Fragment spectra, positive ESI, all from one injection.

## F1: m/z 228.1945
67.0540, 282 <C5H7+>; 69.0695, 216 <C5H9+>; 81.0694, 438 <C6H9+>; 83.0850, 454 <C6H11+>; 95.0850, 999 <C7H11+>; 97.1007, 280 <C7H13+>; 109.1006, 629 <C8H13+>; 119.0849, 159 <C9H11+>; 133.1005, 192 <C10H13+ (C3H13NO2 lost)>; 154.1299, 208; 175.1471, 650 <C13H19+ (2 H2O + NH3 lost)>; 182.1247, 151; 193.1576, 308 <C13H21O+ (H2O + NH3 lost)>; 228.1947, 153 <C13H26NO2+ precursor>
Annotation: Composition C13H26NO2+; not identified further. Class: Fatty Acyls. (p = 1.00). Eluted at 499 s.

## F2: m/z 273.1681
67.0540, 102 <C5H7+>; 109.1006, 175 <C8H13+>; 111.0434, 492 <C6H7O2+>; 111.0798, 126 <C7H11O+>; 135.1161, 150 <C10H15+>; 145.1003, 106 <C11H13+>; 153.1265, 388 <C10H17O+>; 163.1107, 548 <C11H15O+>; 173.0950, 116 <C12H13O+>; 181.1212, 711 <C11H17O2+ (C3H8O3 lost)>; 191.1056, 702 <C12H15O2+ (C2H10O3 lost)>; 209.1159, 427 <C12H17O3+ (C2H8O2 lost)>; 227.1263, 999 <C12H19O4+ (C2H6O lost)>; 241.1419, 127 <C13H21O4+ (CH4O lost)>
Annotation: Likely formula C14H24O5 ([M+H]+, ion C14H25O5+). (p = 1.00). Eluted at 500 s.

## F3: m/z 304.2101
81.0694, 999 <C6H9+>; 99.0798, 860 <C6H11O+>; 109.0642, 415 <C7H9O+>; 109.1006, 218 <C8H13+>; 115.0745, 183 <C6H11O2+>; 127.0746, 543 <C7H11O2+>; 127.1110, 512 <C8H15O+>; 129.0905, 194 <C7H13O2+>; 145.0851, 168 <C7H13O3+>; 149.1317, 191 <C11H17+>; 181.1214, 215; 195.1369, 218 <C12H19O2+>; 227.1626, 281 <C13H23O3+ (C2H7NO2 lost)>; 255.1576, 242 <C14H23O4+ (CH7NO lost)>
Annotation: Composition C15H30NO5+; not identified further. (p = 0.91). Eluted at 500 s.

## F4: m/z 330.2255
85.0279, 84 <C4H5O2+>; 137.0591, 145 <C8H9O2+>; 137.0954, 149 <C9H13O+>; 163.0743, 74 <C10H11O2+>; 201.1280, 102; 216.1374, 81 <C14H18NO+>; 217.1573, 109 <C15H21O+>; 235.1679, 377 <C15H23O2+ (C2H9NO3 lost)>; 244.1320, 72; 245.1523, 212 <C16H21O2+ (CH11NO3 lost)>; 263.1628, 999 <C16H23O3+ (CH9NO2 lost)>; 281.1732, 688 <C16H25O4+ (CH7NO lost)>; 295.1883, 97 <C17H27O4+ (H2O + NH3 lost)>; 313.2003, 62
Annotation: Likely formula C17H28O5 ([M+NH4]+, ion C17H32NO5+). (p = 0.99). Eluted at 500 s.

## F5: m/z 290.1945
109.1008, 58 <C8H13+>; 111.0434, 172 <C6H7O2+>; 111.0802, 21; 115.0385, 26; 145.1004, 21; 149.0955, 28; 153.1261, 101 <C10H17O+>; 163.1107, 264 <C11H15O+>; 173.0954, 53 <C12H13O+>; 181.1210, 336 <C11H17O2+>; 191.1055, 463 <C12H15O2+ (C2H13NO3 lost)>; 209.1159, 451 <C12H17O3+ (C2H11NO2 lost)>; 227.1264, 999 <C12H19O4+ (C2H9NO lost)>; 241.1420, 436 <C13H21O4+ (CH7NO lost)>
Annotation: Likely formula C14H24O5 ([M+NH4]+, ion C14H28NO5+). (p = 1.00). Eluted at 500 s.

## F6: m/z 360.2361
81.0694, 123 <C6H9+>; 115.0383, 181 <C5H7O3+>; 135.1161, 115 <C10H15+>; 153.0901, 137 <C9H13O2+>; 173.1313, 211 <C13H17+>; 197.1315, 129 <C15H17+>; 215.1418, 599 <C15H19O+>; 233.1522, 999 <C15H21O2+>; 243.1365, 289 <C16H19O2+>; 247.1678, 284 <C16H23O2+>; 261.1468, 420 <C16H21O3+ (C2H13NO3 lost)>; 279.1575, 274 <C16H23O4+ (C2H11NO2 lost)>; 293.1729, 371 <C17H25O4+ (CH9NO2 lost)>; 311.1833, 210 <C17H27O5+ (CH7NO lost)>
Annotation: Likely formula C18H30O6 ([M+NH4]+, ion C18H34NO6+). (p = 0.98). Eluted at 501 s.

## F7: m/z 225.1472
81.0694, 47 <C6H9+>; 95.0849, 47 <C7H11+>; 105.0693, 52 <C8H9+>; 123.0798, 49 <C8H11O+>; 133.1004, 179 <C10H13+ (C3H8O3 lost)>; 147.1160, 132 <C11H15+ (C2H6O3 lost)>; 151.1109, 999 <C10H15O+ (C3H6O2 lost)>; 161.1315, 47 <C12H17+ (CH2O2 + H2O lost)>; 165.1264, 181 <C11H17O+ (C2H4O2 lost)>; 175.1107, 130 <C12H15O+ (CH6O2 lost)>; 189.1264, 46 <C13H17O+ (2 H2O lost)>; 193.1213, 252 <C12H17O2+ (CH4O lost)>; 207.1365, 53 <C13H19O2+ (H2O lost)>; 225.1472, 120 <C13H21O3+ precursor>
Annotation: Composition C13H21O3+; not identified further. (p = 1.00). Eluted at 501 s.

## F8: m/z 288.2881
57.0698, 90 <C4H9+>; 70.0648, 23; 71.0851, 97 <C5H11+>; 85.1006, 45 <C6H13+>; 88.0751, 74; 101.0591, 35 <C5H9O2+>; 106.0856, 246; 175.1472, 19; 211.1678, 43; 221.1518, 20; 235.1677, 25; 239.1626, 121; 253.1780, 21; 288.2880, 999 <C17H38NO2+ precursor>
Annotation: Composition C17H38NO2+; not identified further. (p = 0.99). Eluted at 501 s.

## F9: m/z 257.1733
69.0696, 107 <C5H9+>; 83.0850, 181 <C6H11+>; 95.0850, 125 <C7H11+>; 111.0798, 103 <C7H11O+>; 123.0797, 113 <C8H11O+>; 147.1160, 119 <C11H15+>; 161.1315, 427 <C12H17+ (C2H8O4 lost)>; 171.1158, 195 <C13H15+ (CH10O4 lost)>; 179.1420, 356 <C12H19O+ (C2H6O3 lost)>; 189.1264, 456 <C13H17O+ (CH8O3 lost)>; 207.1368, 999 <C13H19O2+ (CH6O2 lost)>; 225.1471, 157 <C13H21O3+ (CH4O lost)>; 239.1622, 136 <C14H23O3+ (H2O lost)>; 243.1579, 247 <C13H23O4+ (CH2 lost)>
Annotation: Likely formula C14H24O4 ([M+H]+, ion C14H25O4+). (p = 0.97). Eluted at 502 s.

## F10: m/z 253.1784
69.0695, 351 <C5H9+>; 81.0694, 357 <C6H9+>; 95.0849, 434 <C7H11+>; 109.1006, 460 <C8H13+>; 119.0847, 363 <C9H11+>; 121.1005, 345; 123.0797, 307 <C8H11O+>; 133.1005, 413 <C10H13+>; 175.1470, 331 <C13H19+ (C2H6O3 lost)>; 193.1006, 368; 193.1216, 326 <C12H17O2+ (C3H8O lost)>; 217.1574, 309 <C15H21O+ (2 H2O lost)>; 235.1677, 999 <C15H23O2+ (H2O lost)>; 253.1797, 384 <C15H25O3+ precursor>
Annotation: Composition C15H25O3+; not identified further. (p = 1.00). Eluted at 502 s.

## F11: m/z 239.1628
81.0694, 385 <C6H9+>; 95.0850, 385 <C7H11+>; 109.1006, 314 <C8H13+>; 111.0434, 245 <C6H7O2+>; 121.1004, 308; 123.0797, 319 <C8H11O+>; 147.1160, 308 <C11H15+ (C3H8O3 lost)>; 161.1315, 616 <C12H17+ (C2H6O3 lost)>; 179.1419, 591 <C12H19O+ (C2H4O2 lost)>; 189.1263, 483 <C13H17O+ (CH6O2 lost)>; 194.1893, 750; 207.1368, 999 <C13H19O2+ (CH4O lost)>; 221.1520, 329 <C14H21O2+ (H2O lost)>; 239.1617, 620 <C14H23O3+ precursor>
Annotation: Composition C14H23O3+; not identified further. (p = 1.00). Eluted at 502 s.

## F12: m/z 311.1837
95.0486, 273 <C6H7O+>; 95.0850, 292 <C7H11+>; 107.0849, 227 <C8H11+>; 109.1006, 230 <C8H13+>; 149.0954, 300 <C10H13O+>; 163.1108, 242 <C11H15O+>; 201.1264, 222 <C14H17O+>; 205.1212, 278 <C13H17O2+>; 229.1573, 299 <C16H21O+ (CH6O4 lost)>; 233.1521, 320 <C15H21O2+ (C2H6O3 lost)>; 237.1467, 335 <C14H21O3+ (C3H6O2 lost)>; 247.1312, 999 <C15H19O3+ (C2H8O2 lost)>; 275.1606, 323; 279.1578, 568 <C16H23O4+ (CH4O lost)>
Annotation: Composition C17H27O5+; not identified further. (p = 1.00). Eluted at 503 s.

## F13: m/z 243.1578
81.0694, 205 <C6H9+>; 105.0693, 172 <C8H9+>; 107.0849, 165 <C8H11+>; 109.0641, 152 <C7H9O+>; 121.1005, 170; 123.1161, 372 <C9H15+>; 133.1004, 468 <C10H13+>; 147.1160, 723 <C11H15+ (C2H8O4 lost)>; 165.1264, 999 <C11H17O+ (C2H6O3 lost)>; 175.1107, 341 <C12H15O+ (CH8O3 lost)>; 193.1213, 811 <C12H17O2+ (CH6O2 lost)>; 207.1368, 253 <C13H19O2+ (2 H2O lost)>; 211.1316, 264 <C12H19O3+ (CH4O lost)>; 225.1469, 964 <C13H21O3+ (H2O lost)>
Annotation: Composition C13H23O4+; not identified further. (p = 1.00). Eluted at 503 s.

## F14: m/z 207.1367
84.9592, 194; 95.0850, 166 <C7H11+>; 105.0693, 213 <C8H9+>; 119.0848, 289 <C9H11+ (C4H8O2 lost)>; 121.1004, 186; 123.0796, 167 <C8H11O+ (C5H8O lost)>; 133.1004, 381 <C10H13+ (C3H6O2 lost)>; 137.0954, 162 <C9H13O+ (C4H6O lost)>; 147.0796, 183 <C10H11O+ (C3H8O lost)>; 147.1160, 368 <C11H15+ (C2H4O2 lost)>; 161.1315, 486 <C12H17+ (CH2O2 lost)>; 179.1420, 314 <C12H19O+ (CO lost)>; 189.1264, 402 <C13H17O+ (H2O lost)>; 207.1366, 999 <C13H19O2+ precursor>
Annotation: Composition C13H19O2+; not identified further. (p = 1.00). Eluted at 504 s.

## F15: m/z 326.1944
97.1007, 73 <C7H13+>; 115.0383, 167 <C5H7O3+>; 138.0542, 138 <C7H8NO2+>; 143.1058, 239 <C8H15O2+>; 166.0489, 858 <C8H8NO3+>; 198.0751, 195 <C9H12NO4+>; 207.1006, 225 <C12H15O3+>; 210.1112, 180 <C11H16NO3+>; 231.1367, 179 <C15H19O2+ (C2H9NO3 lost)>; 238.1060, 448 <C12H16NO4+ (C5H12O lost)>; 249.1472, 66 <C15H21O3+ (C2H7NO2 lost)>; 270.1321, 999 <C13H20NO5+ (C4H8 lost)>; 291.1576, 773 <C17H23O4+ (H2O + NH3 lost)>; 309.1678, 74 <C17H25O5+ (NH3 lost)>
Annotation: Composition C17H28NO5+; not identified further. (p = 0.99). Eluted at 504 s.

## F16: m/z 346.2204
95.0487, 53 <C6H7O+>; 111.0435, 28; 145.1006, 27; 163.1104, 44 <C11H15O+>; 205.1212, 167; 219.1362, 67 <C14H19O2+>; 223.1315, 73; 229.1212, 27; 237.1469, 370 <C14H21O3+>; 247.1314, 994 <C15H19O3+ (C2H13NO3 lost)>; 265.1418, 148 <C15H21O4+ (C2H11NO2 lost)>; 279.1574, 999 <C16H23O4+ (CH9NO2 lost)>; 297.1684, 72 <C16H25O5+ (CH7NO lost)>; 311.1839, 86 <C17H27O5+ (H2O + NH3 lost)>
Annotation: Likely formula C17H28O6 ([M+NH4]+, ion C17H32NO6+). (p = 0.99). Eluted at 505 s.

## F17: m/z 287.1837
81.0694, 354 <C6H9+>; 93.0693, 116 <C7H9+>; 95.0850, 219 <C7H11+>; 111.0435, 125 <C6H7O2+>; 125.0590, 245 <C7H9O2+>; 135.1161, 245 <C10H15+>; 149.1316, 154 <C11H17+>; 159.1159, 472 <C12H15+>; 177.1264, 999 <C12H17O+>; 181.1577, 169 <C12H21O+>; 205.1212, 151 <C13H17O2+ (C2H10O3 lost)>; 209.1524, 644 <C13H21O2+ (C2H6O3 lost)>; 237.1471, 171 <C14H21O3+ (CH6O2 lost)>; 255.1575, 420 <C14H23O4+ (CH4O lost)>
Annotation: Likely formula C15H26O5 ([M+H]+, ion C15H27O5+). (p = 0.96). Eluted at 505 s.

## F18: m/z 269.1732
81.0694, 217 <C6H9+>; 83.0486, 197 <C5H7O+>; 93.0693, 170 <C7H9+>; 95.0849, 261 <C7H11+>; 107.0849, 150 <C8H11+>; 111.0434, 618 <C6H7O2+>; 113.0954, 129 <C7H13O+>; 121.1004, 278; 163.1472, 211 <C12H19+>; 173.1316, 140 <C13H17+ (C2H8O4 lost)>; 181.1576, 999 <C12H21O+ (C3H4O3 lost)>; 209.1523, 297 <C13H21O2+ (C2H4O2 lost)>; 237.1471, 466 <C14H21O3+ (CH4O lost)>; 255.1575, 868 <C14H23O4+ (CH2 lost)>
Annotation: Composition C15H25O4+; not identified further. (p = 1.00). Eluted at 505 s.

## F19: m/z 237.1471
67.0540, 312 <C5H7+>; 81.0694, 418 <C6H9+>; 83.0486, 430 <C5H7O+>; 93.0694, 297 <C7H9+>; 95.0849, 487 <C7H11+>; 107.0849, 270 <C8H11+>; 109.1006, 228 <C8H13+>; 111.0434, 999 <C6H7O2+>; 121.1004, 362; 159.1159, 262 <C12H15+ (C2H6O3 lost)>; 177.1264, 351 <C12H17O+ (C2H4O2 lost)>; 181.1576, 530 <C12H21O+ (C2O2 lost)>; 205.1212, 477 <C13H17O2+ (CH4O lost)>; 237.1463, 209 <C14H21O3+ precursor>
Annotation: Composition C14H21O3+; not identified further. (p = 1.00) May be an in-source fragment of F16. Eluted at 505 s.

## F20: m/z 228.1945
67.0540, 279 <C5H7+>; 69.0695, 184 <C5H9+>; 81.0694, 435 <C6H9+>; 83.0850, 453 <C6H11+>; 95.0850, 999 <C7H11+>; 97.1006, 308 <C7H13+>; 109.1006, 678 <C8H13+>; 111.0798, 123 <C7H11O+>; 119.0848, 191 <C9H11+>; 133.1004, 194 <C10H13+ (C3H13NO2 lost)>; 137.0954, 128; 175.1472, 656 <C13H19+ (2 H2O + NH3 lost)>; 193.1577, 309 <C13H21O+ (H2O + NH3 lost)>; 228.1953, 173 <C13H26NO2+ precursor>
Annotation: Composition C13H26NO2+; not identified further. Class: Fatty Acyls. (p = 1.00). Eluted at 506 s.

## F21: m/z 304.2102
81.0694, 143 <C6H9+>; 95.0849, 87 <C7H11+>; 99.0798, 63 <C6H11O+>; 125.0590, 145 <C7H9O2+>; 135.1162, 117 <C10H15+>; 149.1317, 96 <C11H17+>; 159.1159, 290 <C12H15+>; 177.1264, 784 <C12H17O+>; 179.1418, 90 <C12H19O+>; 205.1212, 118 <C13H17O2+ (C2H13NO3 lost)>; 209.1524, 999 <C13H21O2+ (C2H9NO3 lost)>; 223.1317, 109 <C13H19O3+ (C2H11NO2 lost)>; 237.1471, 178 <C14H21O3+ (CH9NO2 lost)>; 255.1574, 562 <C14H23O4+ (CH7NO lost)>
Annotation: Composition C15H30NO5+; not identified further. (p = 1.00). Eluted at 506 s.

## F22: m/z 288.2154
81.0695, 81 <C6H9+>; 95.0850, 78 <C7H11+>; 106.0856, 109; 160.1193, 89; 161.0951, 68; 175.1471, 85 <C13H19+>; 178.1297, 183; 189.0899, 100; 210.1557, 145; 211.1680, 370 <C13H23O2+ (C2H7NO2 lost)>; 225.1107, 339; 239.1283, 70; 239.1627, 999 <C14H23O3+ (CH7NO lost)>; 256.1609, 173
Annotation: Likely formula C15H26O4 ([M+NH4]+, ion C15H30NO4+). (p = 0.92). Eluted at 506 s.

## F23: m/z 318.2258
81.0695, 190 <C6H9+>; 95.0850, 310 <C7H11+>; 109.1005, 151 <C8H13+>; 113.0589, 164 <C6H9O2+>; 121.1006, 318; 187.1471, 616 <C14H19+>; 189.1629, 196 <C14H21+>; 205.1575, 438 <C14H21O+>; 207.1733, 165 <C14H23O+>; 223.1678, 385 <C14H23O2+ (C2H9NO3 lost)>; 237.1835, 927 <C15H25O2+ (CH7NO3 lost)>; 251.1628, 579 <C15H23O3+ (CH9NO2 lost)>; 269.1732, 999 <C15H25O4+ (CH7NO lost)>; 283.1896, 334 <C16H27O4+ (H2O + NH3 lost)>
Annotation: Likely formula C16H28O5 ([M+NH4]+, ion C16H32NO5+). (p = 0.97). Eluted at 506 s.

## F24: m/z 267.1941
69.0695, 162 <C5H9+>; 71.0488, 242 <C4H7O+>; 81.0694, 274 <C6H9+>; 93.0694, 165 <C7H9+>; 95.0849, 221 <C7H11+>; 107.0849, 193 <C8H11+>; 109.0642, 202 <C7H9O+>; 121.1005, 172; 123.0797, 300 <C8H11O+>; 133.1004, 176 <C10H13+>; 207.1367, 207 <C13H19O2+ (C3H8O lost)>; 235.1315, 360; 249.1835, 848 <C16H25O2+ (H2O lost)>; 267.1942, 999 <C16H27O3+ precursor>
Annotation: Composition C16H27O3+; not identified further. (p = 1.00). Eluted at 507 s.

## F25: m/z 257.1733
95.0849, 32; 105.0692, 35; 119.0848, 58 <C9H11+>; 123.0797, 56 <C8H11O+>; 133.1004, 46 <C10H13+>; 147.1159, 35; 161.1315, 354 <C12H17+ (C2H8O4 lost)>; 171.1158, 37; 179.1420, 128 <C12H19O+ (C2H6O3 lost)>; 189.1263, 124 <C13H17O+ (CH8O3 lost)>; 207.1367, 999 <C13H19O2+ (CH6O2 lost)>; 225.1471, 198 <C13H21O3+ (CH4O lost)>; 239.1626, 58 <C14H23O3+ (H2O lost)>; 243.1577, 181 <C13H23O4+ (CH2 lost)>
Annotation: Composition C14H25O4+; not identified further. (p = 1.00). Eluted at 507 s.

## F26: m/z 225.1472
69.0695, 56 <C5H9+>; 81.0694, 93 <C6H9+>; 95.0849, 102 <C7H11+>; 97.0643, 94 <C6H9O+>; 105.0693, 80 <C8H9+>; 119.0848, 125 <C9H11+>; 123.0797, 150 <C8H11O+>; 133.1004, 108 <C10H13+ (C3H8O3 lost)>; 147.1160, 77 <C11H15+ (C2H6O3 lost)>; 161.1315, 399 <C12H17+ (CH2O2 + H2O lost)>; 179.1420, 119 <C12H19O+ (CH2O2 lost)>; 189.1263, 108 <C13H17O+ (2 H2O lost)>; 207.1368, 999 <C13H19O2+ (H2O lost)>; 225.1473, 85 <C13H21O3+ precursor>
Annotation: Composition C13H21O3+; not identified further. (p = 1.00). Eluted at 507 s.

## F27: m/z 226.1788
69.0696, 115 <C5H9+>; 81.0695, 260 <C6H9+>; 83.0850, 287 <C6H11+>; 93.0694, 97 <C7H9+>; 95.0850, 225 <C7H11+>; 97.1007, 187 <C7H13+>; 107.0849, 183 <C8H11+>; 121.1005, 165; 163.1472, 352 <C12H19+ (CH5NO2 lost)>; 180.1737, 683 <C12H22N+ (CH2O2 lost)>; 181.1577, 126 <C12H21O+ (CH3NO lost)>; 198.1842, 128; 208.1402, 205; 226.1788, 999 <C13H24NO2+ precursor>
Annotation: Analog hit: FA 13:1;O2 | [M+H-H2O]+ | delta -0.9840 | +HN -O. That gives C13H24NO2+. The scaffold is a hypothesis. Eluted at 507 s.

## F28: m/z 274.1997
119.0848, 37; 123.0796, 29; 133.1004, 34; 147.1160, 28; 161.1316, 283 <C12H17+>; 179.1420, 129 <C12H19O+ (C2H9NO3 lost)>; 189.1263, 117 <C13H17O+ (CH11NO3 lost)>; 197.1523, 43 <C12H21O2+ (C2H7NO2 lost)>; 207.1368, 999 <C13H19O2+ (CH9NO2 lost)>; 211.1680, 33; 225.1472, 332 <C13H21O3+ (CH7NO lost)>; 239.1628, 127 <C14H23O3+ (H2O + NH3 lost)>; 243.1578, 454 <C13H23O4+ (CH5N lost)>; 257.1732, 185 <C14H25O4+ (NH3 lost)>
Annotation: Composition C14H28NO4+; not identified further. (p = 1.00). Eluted at 508 s.

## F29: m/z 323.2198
81.0695, 106 <C6H9+>; 95.0850, 58 <C7H11+>; 107.0848, 58 <C8H11+>; 109.0643, 85 <C7H9O+>; 119.0849, 223 <C9H11+>; 133.1003, 106 <C10H13+>; 161.0952, 171 <C11H13O+>; 173.1316, 82 <C13H17+>; 245.1885, 121 <C17H25O+ (C2H6O3 lost)>; 255.1732, 74 <C18H23O+ (CH8O3 lost)>; 263.1993, 70 <C17H27O2+ (C2H4O2 lost)>; 273.1834, 999 <C18H25O2+ (CH6O2 lost)>; 291.1933, 235 <C18H27O3+ (CH4O lost)>; 305.2097, 99 <C19H29O3+ (H2O lost)>
Annotation: Composition C19H31O4+; not identified further. (p = 0.99). Eluted at 508 s.

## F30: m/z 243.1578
81.0695, 55 <C6H9+>; 95.0851, 51 <C7H11+>; 105.0693, 41 <C8H9+>; 119.0848, 76 <C9H11+>; 123.0798, 53 <C8H11O+>; 133.1005, 55 <C10H13+>; 147.1160, 55 <C11H15+ (C2H8O4 lost)>; 161.1315, 367 <C12H17+ (CH6O4 lost)>; 171.1158, 36 <C13H15+ (H8O4 lost)>; 179.1421, 127; 189.1264, 92 <C13H17O+ (3 H2O lost)>; 207.1368, 999 <C13H19O2+ (2 H2O lost)>; 225.1469, 210 <C13H21O3+ (H2O lost)>; 243.1579, 130 <C13H23O4+ precursor>
Annotation: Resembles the [M+H-H2O]+ spectrum of FA 18:2;O3 (m/z 311.2217); the precursor differs by -C5H8. Ion formula C13H23O4+. The formula is firmer than the structure. Co-elutes with F25, which gives this ion as a fragment: possibly formed in the source. Eluted at 508 s.

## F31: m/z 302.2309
81.0694, 311 <C6H9+>; 95.0851, 187 <C7H11+>; 109.1005, 221 <C8H13+>; 111.0435, 148 <C6H7O2+>; 111.0799, 188 <C7H11O+>; 123.1161, 131 <C9H15+>; 189.1626, 350 <C14H21+>; 203.1055, 163; 207.1732, 131 <C14H23O+ (C2H9NO3 lost)>; 221.1161, 132; 249.1831, 144 <C16H25O2+ (2 H2O + NH3 lost)>; 253.1779, 133 <C15H25O3+ (CH7NO lost)>; 256.1696, 185; 267.1937, 999 <C16H27O3+ (H2O + NH3 lost)>
Annotation: Likely formula C16H28O4 ([M+NH4]+, ion C16H32NO4+). (p = 0.94). Eluted at 509 s.

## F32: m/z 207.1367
81.0694, 200 <C6H9+>; 93.0693, 147 <C7H9+>; 95.0849, 174 <C7H11+>; 99.0434, 152 <C5H7O2+>; 105.0693, 206 <C8H9+>; 109.0278, 231 <C6H5O2+ (C7H14 lost)>; 119.0848, 319 <C9H11+ (C4H8O2 lost)>; 123.0797, 250 <C8H11O+ (C5H8O lost)>; 133.1004, 259 <C10H13+ (C3H6O2 lost)>; 147.1158, 119 <C11H15+ (C2H4O2 lost)>; 161.1315, 999 <C12H17+ (CH2O2 lost)>; 179.1421, 117 <C12H19O+ (CO lost)>; 189.1263, 265 <C13H17O+ (H2O lost)>; 207.1367, 964 <C13H19O2+ precursor>
Annotation: Composition C13H19O2+; not identified further. (p = 1.00). Eluted at 509 s.

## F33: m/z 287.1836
67.0539, 168 <C5H7+>; 81.0694, 263 <C6H9+>; 93.0694, 131 <C7H9+>; 95.0849, 208 <C7H11+>; 111.0434, 270 <C6H7O2+>; 133.1005, 100 <C10H13+>; 135.1160, 262 <C10H15+>; 139.0746, 244 <C8H11O2+>; 149.1316, 156 <C11H17+>; 159.1159, 687 <C12H15+>; 177.1263, 999 <C12H17O+>; 205.1211, 149 <C13H17O2+ (C2H10O3 lost)>; 209.1523, 797 <C13H21O2+ (C2H6O3 lost)>; 223.1313, 289 <C13H19O3+ (C2H8O2 lost)>
Annotation: Likely formula C15H26O5 ([M+H]+, ion C15H27O5+). (p = 0.96). Eluted at 510 s.

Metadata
Source given for the study: environmental samples
Preparation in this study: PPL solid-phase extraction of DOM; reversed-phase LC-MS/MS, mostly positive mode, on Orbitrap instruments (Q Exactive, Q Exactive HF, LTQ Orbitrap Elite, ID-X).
Extract: PPL solid-phase extraction
Material: algae extract 45% in marine DOM
Method: laboratory 30
Project: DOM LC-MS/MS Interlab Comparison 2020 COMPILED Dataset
